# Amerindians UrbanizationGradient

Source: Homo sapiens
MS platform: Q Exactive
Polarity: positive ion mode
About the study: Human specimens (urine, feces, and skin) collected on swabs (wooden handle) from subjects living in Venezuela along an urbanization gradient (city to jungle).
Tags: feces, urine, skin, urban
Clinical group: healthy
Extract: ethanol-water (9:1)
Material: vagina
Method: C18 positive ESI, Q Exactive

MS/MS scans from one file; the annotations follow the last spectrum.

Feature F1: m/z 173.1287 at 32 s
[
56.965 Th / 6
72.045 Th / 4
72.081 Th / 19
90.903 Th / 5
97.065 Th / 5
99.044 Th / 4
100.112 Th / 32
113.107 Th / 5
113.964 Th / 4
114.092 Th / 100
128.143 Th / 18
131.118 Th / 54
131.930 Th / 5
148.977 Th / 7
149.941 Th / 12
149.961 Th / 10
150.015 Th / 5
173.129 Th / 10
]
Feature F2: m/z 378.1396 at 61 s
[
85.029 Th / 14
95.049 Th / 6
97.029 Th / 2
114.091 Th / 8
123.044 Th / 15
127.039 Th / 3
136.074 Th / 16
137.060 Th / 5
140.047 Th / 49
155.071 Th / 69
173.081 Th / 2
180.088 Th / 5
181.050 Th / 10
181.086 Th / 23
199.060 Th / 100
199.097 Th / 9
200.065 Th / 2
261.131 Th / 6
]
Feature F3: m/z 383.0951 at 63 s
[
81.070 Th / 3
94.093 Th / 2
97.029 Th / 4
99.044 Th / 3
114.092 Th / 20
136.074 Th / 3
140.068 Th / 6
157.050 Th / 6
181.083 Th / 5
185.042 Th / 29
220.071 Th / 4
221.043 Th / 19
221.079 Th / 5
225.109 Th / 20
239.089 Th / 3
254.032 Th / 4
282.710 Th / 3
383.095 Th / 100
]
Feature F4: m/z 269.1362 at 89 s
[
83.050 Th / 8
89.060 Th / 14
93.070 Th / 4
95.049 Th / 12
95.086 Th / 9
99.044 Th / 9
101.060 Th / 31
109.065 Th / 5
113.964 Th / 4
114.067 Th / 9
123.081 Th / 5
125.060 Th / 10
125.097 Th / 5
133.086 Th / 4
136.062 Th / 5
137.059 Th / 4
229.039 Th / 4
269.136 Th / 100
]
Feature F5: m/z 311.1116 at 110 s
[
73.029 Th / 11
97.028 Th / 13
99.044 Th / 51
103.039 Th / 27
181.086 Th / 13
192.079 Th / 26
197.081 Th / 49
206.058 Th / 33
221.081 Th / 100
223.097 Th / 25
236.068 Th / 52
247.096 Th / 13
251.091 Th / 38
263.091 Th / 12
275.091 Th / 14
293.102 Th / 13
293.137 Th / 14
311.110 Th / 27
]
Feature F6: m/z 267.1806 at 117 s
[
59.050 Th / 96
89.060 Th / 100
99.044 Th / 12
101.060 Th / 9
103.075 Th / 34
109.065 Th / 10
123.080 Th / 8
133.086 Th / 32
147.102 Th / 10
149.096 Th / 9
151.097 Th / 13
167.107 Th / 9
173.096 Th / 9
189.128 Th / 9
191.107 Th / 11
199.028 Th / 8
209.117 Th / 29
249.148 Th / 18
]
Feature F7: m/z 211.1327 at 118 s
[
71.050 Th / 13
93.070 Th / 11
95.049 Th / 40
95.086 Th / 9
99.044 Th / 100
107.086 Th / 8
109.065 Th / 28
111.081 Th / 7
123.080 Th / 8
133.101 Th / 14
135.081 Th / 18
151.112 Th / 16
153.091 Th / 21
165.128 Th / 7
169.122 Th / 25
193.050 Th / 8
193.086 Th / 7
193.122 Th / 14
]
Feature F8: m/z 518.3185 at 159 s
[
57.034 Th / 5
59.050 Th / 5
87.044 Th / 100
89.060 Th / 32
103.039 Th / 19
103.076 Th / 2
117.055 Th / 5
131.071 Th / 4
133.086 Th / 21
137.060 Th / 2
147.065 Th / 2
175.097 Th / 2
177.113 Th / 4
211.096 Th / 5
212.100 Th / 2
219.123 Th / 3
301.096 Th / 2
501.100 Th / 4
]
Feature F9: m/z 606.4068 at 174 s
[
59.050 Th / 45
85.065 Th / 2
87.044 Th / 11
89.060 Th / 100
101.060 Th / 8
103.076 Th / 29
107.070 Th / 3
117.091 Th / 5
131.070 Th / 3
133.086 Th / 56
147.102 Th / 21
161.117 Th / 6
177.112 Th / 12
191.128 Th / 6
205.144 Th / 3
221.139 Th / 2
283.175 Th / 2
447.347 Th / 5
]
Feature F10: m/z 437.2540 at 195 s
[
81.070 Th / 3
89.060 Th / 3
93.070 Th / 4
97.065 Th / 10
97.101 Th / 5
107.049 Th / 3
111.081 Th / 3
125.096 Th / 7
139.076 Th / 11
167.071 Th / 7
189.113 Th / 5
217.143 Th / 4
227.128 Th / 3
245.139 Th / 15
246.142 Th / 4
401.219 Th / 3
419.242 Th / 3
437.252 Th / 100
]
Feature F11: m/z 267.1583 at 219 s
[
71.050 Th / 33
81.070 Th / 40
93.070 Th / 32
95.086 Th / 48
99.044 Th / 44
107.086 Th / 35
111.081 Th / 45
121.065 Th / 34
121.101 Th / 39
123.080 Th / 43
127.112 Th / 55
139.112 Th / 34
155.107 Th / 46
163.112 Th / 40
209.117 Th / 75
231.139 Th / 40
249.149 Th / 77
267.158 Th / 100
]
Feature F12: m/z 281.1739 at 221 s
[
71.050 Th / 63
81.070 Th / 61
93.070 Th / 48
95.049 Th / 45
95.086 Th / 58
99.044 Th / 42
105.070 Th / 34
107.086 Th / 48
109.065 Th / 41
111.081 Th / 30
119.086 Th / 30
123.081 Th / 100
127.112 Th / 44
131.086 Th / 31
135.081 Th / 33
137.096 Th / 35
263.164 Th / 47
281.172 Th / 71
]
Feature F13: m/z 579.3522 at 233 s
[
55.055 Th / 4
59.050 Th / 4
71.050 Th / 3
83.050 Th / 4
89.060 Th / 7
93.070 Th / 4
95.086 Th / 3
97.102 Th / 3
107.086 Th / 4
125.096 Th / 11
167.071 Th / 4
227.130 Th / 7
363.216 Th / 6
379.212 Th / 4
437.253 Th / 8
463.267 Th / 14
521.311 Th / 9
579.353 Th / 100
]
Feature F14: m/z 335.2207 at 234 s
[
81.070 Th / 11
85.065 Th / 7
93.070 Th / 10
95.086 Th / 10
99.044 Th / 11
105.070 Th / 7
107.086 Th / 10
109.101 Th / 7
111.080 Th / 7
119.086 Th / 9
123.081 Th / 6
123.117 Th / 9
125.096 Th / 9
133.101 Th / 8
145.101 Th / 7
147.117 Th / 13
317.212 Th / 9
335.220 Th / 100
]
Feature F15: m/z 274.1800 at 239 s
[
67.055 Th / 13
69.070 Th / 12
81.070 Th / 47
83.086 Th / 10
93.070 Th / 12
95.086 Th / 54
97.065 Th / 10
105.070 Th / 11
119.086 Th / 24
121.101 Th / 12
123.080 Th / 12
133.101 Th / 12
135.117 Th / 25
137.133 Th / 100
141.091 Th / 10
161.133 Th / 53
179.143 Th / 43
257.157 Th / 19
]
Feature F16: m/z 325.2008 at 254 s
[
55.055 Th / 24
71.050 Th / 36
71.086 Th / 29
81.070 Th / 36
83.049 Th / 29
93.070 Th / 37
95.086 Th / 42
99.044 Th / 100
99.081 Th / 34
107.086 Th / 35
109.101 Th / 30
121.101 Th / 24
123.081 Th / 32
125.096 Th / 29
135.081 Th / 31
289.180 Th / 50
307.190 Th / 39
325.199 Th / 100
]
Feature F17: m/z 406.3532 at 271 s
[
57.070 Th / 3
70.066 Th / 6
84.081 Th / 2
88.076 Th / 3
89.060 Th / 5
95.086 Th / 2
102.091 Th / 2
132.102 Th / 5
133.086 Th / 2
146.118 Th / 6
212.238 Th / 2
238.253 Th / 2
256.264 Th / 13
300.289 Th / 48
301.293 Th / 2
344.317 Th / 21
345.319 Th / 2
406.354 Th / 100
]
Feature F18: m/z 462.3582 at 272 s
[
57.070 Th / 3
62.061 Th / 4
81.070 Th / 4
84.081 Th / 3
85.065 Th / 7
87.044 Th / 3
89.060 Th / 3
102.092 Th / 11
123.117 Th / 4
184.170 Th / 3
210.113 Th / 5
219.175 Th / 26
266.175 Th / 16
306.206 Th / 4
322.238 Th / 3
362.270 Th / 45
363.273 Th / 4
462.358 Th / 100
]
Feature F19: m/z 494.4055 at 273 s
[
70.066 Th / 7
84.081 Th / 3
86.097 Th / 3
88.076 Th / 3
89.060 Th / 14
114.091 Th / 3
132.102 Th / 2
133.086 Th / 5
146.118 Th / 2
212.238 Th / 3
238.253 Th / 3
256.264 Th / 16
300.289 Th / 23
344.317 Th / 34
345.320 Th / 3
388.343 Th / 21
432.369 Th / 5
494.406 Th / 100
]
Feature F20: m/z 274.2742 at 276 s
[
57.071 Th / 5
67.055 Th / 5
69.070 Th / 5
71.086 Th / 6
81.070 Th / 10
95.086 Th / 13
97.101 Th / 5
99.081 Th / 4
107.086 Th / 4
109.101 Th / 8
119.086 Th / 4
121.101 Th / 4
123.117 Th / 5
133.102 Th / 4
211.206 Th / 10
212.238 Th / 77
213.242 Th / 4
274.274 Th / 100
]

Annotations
F1 (173.1287): Ion C8H17N2O2+, likely [M+H]+ of C8H16N2O2; structure open.
Possible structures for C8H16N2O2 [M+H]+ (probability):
N-(4-acetamidobutyl)acetamide, CC(=O)NCCCCNC(C)=O 30%
other 70%
Assigned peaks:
173.129 = C8H17N2O2+ (precursor)
131.118 = C6H15N2O+ loss of C2H2O
114.092 = C6H12NO+ loss of C2H5NO
113.107 = C6H13N2+ loss of C2H4O2
100.112 = C6H14N+ loss of C2H3NO2
99.044 = C5H7O2+ loss of C3H10N2
97.065 = C6H9O+ loss of C2H8N2O
72.081 = C4H10N+
F2 (378.1396): Ion formula C15H24NO10+; adduct and structure open.
Assigned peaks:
199.097 = C10H15O4+
199.060 = C9H11O5+
181.086 = C10H13O3+
181.050 = C9H9O4+
180.088 = C6H14NO5+
155.071 = C8H11O3+
140.047 = C7H8O3+•
137.060 = C8H9O2+
123.044 = C7H7O2+
95.049 = C6H7O+
85.029 = C4H5O2+
F3 (383.0951): Ion formula C15H20NaO10+; adduct and structure open.
Assigned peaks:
383.095 = C15H20NaO10+ (precursor)
239.089 = C10H16NaO5+
221.079 = C10H14NaO4+
221.043 = C9H10NaO5+
220.071 = C10H13NaO4+•
185.042 = C6H10NaO5+
181.083 = C8H14NaO3+
157.050 = C7H9O4+
99.044 = C5H7O2+
97.029 = C5H5O2+
81.070 = C6H9+
F4 (269.1362): Ion formula C12H22NaO5+; adduct and structure open. This ion alone may not settle the call.
Assigned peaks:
269.136 = C12H22NaO5+ (precursor)
137.059 = C8H9O2+
133.086 = C6H13O3+
125.097 = C8H13O+
125.060 = C7H9O2+
123.081 = C8H11O+
109.065 = C7H9O+
101.060 = C5H9O2+
99.044 = C5H7O2+
95.086 = C7H11+
95.049 = C6H7O+
93.070 = C7H9+
89.060 = C4H9O2+
83.050 = C5H7O+
F5 (311.1116): Ion formula C15H19O7+; adduct and structure open.
Assigned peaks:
311.110 = C15H19O7+ (precursor)
293.102 = C15H17O6+ loss of H2O
275.091 = C15H15O5+ loss of 2 H2O
263.091 = C14H15O5+ loss of CH4O2
251.091 = C13H15O5+ loss of C2H4O2
247.096 = C14H15O4+ loss of CH2O2 + H2O
236.068 = C12H12O5+•
223.097 = C12H15O4+ loss of C3H4O3
221.081 = C12H13O4+ loss of C3H6O3
206.058 = C11H10O4+•
197.081 = C10H13O4+
192.079 = C11H12O3+•
181.086 = C10H13O3+
103.039 = C4H7O3+
99.044 = C5H7O2+
97.028 = C5H5O2+
73.029 = C3H5O2+
F6 (267.1806): Ion C12H27O6+, likely [M+H]+ of C12H26O6; structure open. Likely class: Organooxygen compounds.
Assigned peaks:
167.107 = C10H15O2+
151.097 = C6H15O4+
149.096 = C10H13O+
147.102 = C7H15O3+
133.086 = C6H13O3+
123.080 = C8H11O+
109.065 = C7H9O+
103.075 = C5H11O2+
101.060 = C5H9O2+
99.044 = C5H7O2+
89.060 = C4H9O2+
59.050 = C3H7O+
F7 (211.1327): Level 3: related to the [M+H-H2O]+ ion of Dihydrojasmonic Acid, CCCCCC1C(=O)CCC1CC(=O)O, with +O (+15.9949 Da). Ion formula C12H19O3+. The scaffold is a hypothesis.
Assigned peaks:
193.122 = C12H17O2+ loss of H2O
169.122 = C10H17O2+ loss of C2H2O
165.128 = C11H17O+ loss of CH2O2
153.091 = C9H13O2+ loss of C3H6O
151.112 = C10H15O+ loss of C2H4O2
135.081 = C9H11O+ loss of C3H8O2
133.101 = C10H13+ loss of C2H6O3
123.080 = C8H11O+ loss of C4H8O2
111.081 = C7H11O+
109.065 = C7H9O+
107.086 = C8H11+
99.044 = C5H7O2+
95.086 = C7H11+
95.049 = C6H7O+
93.070 = C7H9+
71.050 = C4H7O+
F8 (518.3185): Ion C22H48NO12+, likely [M+NH4]+ of C22H44O12; structure open.
Possible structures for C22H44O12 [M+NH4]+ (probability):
CC(=O)OCCOCCOCCOCCOCCOCCOCCOCCOCCOCCO (in silico) 21%
COC(=O)CCOCCOCCOCCOCCOCCOCCOCCOCCOCCO 3%
other 76%
Assigned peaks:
211.096 = C11H15O4+
177.113 = C8H17O4+
133.086 = C6H13O3+
131.071 = C6H11O3+
117.055 = C5H9O3+
103.039 = C4H7O3+
89.060 = C4H9O2+
87.044 = C4H7O2+
59.050 = C3H7O+
57.034 = C3H5O+
F9 (606.4068): Ion C27H60NO13+, likely [M+NH4]+ of C27H56O13; structure open. Likely class: Organooxygen compounds.
Assigned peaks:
191.128 = C9H19O4+
177.112 = C8H17O4+
161.117 = C8H17O3+
147.102 = C7H15O3+
133.086 = C6H13O3+
117.091 = C6H13O2+
103.076 = C5H11O2+
101.060 = C5H9O2+
89.060 = C4H9O2+
87.044 = C4H7O2+
59.050 = C3H7O+
F10 (437.2540): Precursor ion composition C24H37O7+; no structure assigned.
Assigned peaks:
437.252 = C24H37O7+ (precursor)
419.242 = C24H35O6+ loss of H2O
245.139 = C12H21O5+
227.128 = C12H19O4+
217.143 = C11H21O4+
189.113 = C9H17O4+
167.071 = C9H11O3+
139.076 = C8H11O2+
125.096 = C8H13O+
111.081 = C7H11O+
107.049 = C7H7O+
97.101 = C7H13+
97.065 = C6H9O+
93.070 = C7H9+
81.070 = C6H9+
F11 (267.1583): No annotation.
F12 (281.1739): No confident match or formula.
F13 (579.3522): The ion is best explained as C32H51O9+.
Assigned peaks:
579.353 = C32H51O9+ (precursor)
521.311 = C29H45O8+ loss of C3H6O
463.267 = C26H39O7+
437.253 = C24H37O7+
379.212 = C21H31O6+
363.216 = C21H31O5+
167.071 = C9H11O3+
125.096 = C8H13O+
107.086 = C8H11+
97.102 = C7H13+
95.086 = C7H11+
93.070 = C7H9+
83.050 = C5H7O+
71.050 = C4H7O+
59.050 = C3H7O+
55.055 = C4H7+
F14 (335.2207): No annotation.
F15 (274.1800): Ion formula C17H24NO2+; adduct and structure open.
Assigned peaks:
179.143 = C12H19O+ loss of C5H5NO
161.133 = C12H17+
141.091 = C8H13O2+
137.133 = C10H17+
135.117 = C10H15+
133.101 = C10H13+
123.080 = C8H11O+
119.086 = C9H11+
105.070 = C8H9+
97.065 = C6H9O+
95.086 = C7H11+
93.070 = C7H9+
83.086 = C6H11+
81.070 = C6H9+
69.070 = C5H9+
67.055 = C5H7+
F16 (325.2008): Not annotated.
F17 (406.3532): Ion formula C22H48NO5+; adduct and structure open.
Assigned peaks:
406.354 = C22H48NO5+ (precursor)
344.317 = C20H42NO3+ loss of C2H6O2
300.289 = C18H38NO2+
256.264 = C16H34NO+
212.238 = C14H30N+
146.118 = C7H16NO2+
132.102 = C6H14NO2+
88.076 = C4H10NO+
70.066 = C4H8N+
57.070 = C4H9+
F18 (462.3582): Ion C28H48NO4+, likely [M+H]+ of C28H47NO4; structure open.
Possible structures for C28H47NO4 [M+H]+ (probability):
CC(C)(C)c1cc(CCC(=O)OCCN2C(C)(C)CC(O)CC2(C)C)cc(C(C)(C)C)c1O (in silico) 21%
CC(C)(C)c1cc(CCC(=O)OC2CC(C)(C)N(CCO)C(C)(C)C2)cc(C(C)(C)C)c1O 4%
CCCCc1cc(CCC(=O)OCCN2C(C)(C)CC(O)CC2(C)C)cc(CCCC)c1O 4%
other 71%
Assigned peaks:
462.358 = C28H48NO4+ (precursor)
362.270 = C22H36NO3+
322.238 = C19H32NO3+
306.206 = C18H28NO3+
266.175 = C15H24NO3+
219.175 = C15H23O+
210.113 = C11H16NO3+
184.170 = C11H22NO+
123.117 = C9H15+
102.092 = C5H12NO+
87.044 = C4H7O2+
85.065 = C5H9O+
84.081 = C5H10N+
81.070 = C6H9+
62.061 = C2H8NO+
57.070 = C4H9+
F19 (494.4055): Ion C26H56NO7+, likely [M+H]+ of C26H55NO7; structure open.
Possible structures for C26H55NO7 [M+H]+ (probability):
CCCCCCCCCCCCN(CCOCCOCCO)CCOCCOCCOCCO (in silico) 22%
other 78%
Assigned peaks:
494.406 = C26H56NO7+ (precursor)
432.369 = C24H50NO5+ loss of C2H6O2
388.343 = C22H46NO4+
344.317 = C20H42NO3+
300.289 = C18H38NO2+
256.264 = C16H34NO+
238.253 = C16H32N+
212.238 = C14H30N+
146.118 = C7H16NO2+
132.102 = C6H14NO2+
114.091 = C6H12NO+
88.076 = C4H10NO+
86.097 = C5H12N+
84.081 = C5H10N+
70.066 = C4H8N+
F20 (274.2742): Ion formula C16H36NO2+; adduct and structure open.
Assigned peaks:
274.274 = C16H36NO2+ (precursor)
212.238 = C14H30N+ loss of C2H6O2
211.206 = C14H27O+ loss of C2H9NO
123.117 = C9H15+
109.101 = C8H13+
107.086 = C8H11+
99.081 = C6H11O+
97.101 = C7H13+
95.086 = C7H11+
81.070 = C6H9+
71.086 = C5H11+
69.070 = C5H9+
67.055 = C5H7+
57.071 = C4H9+
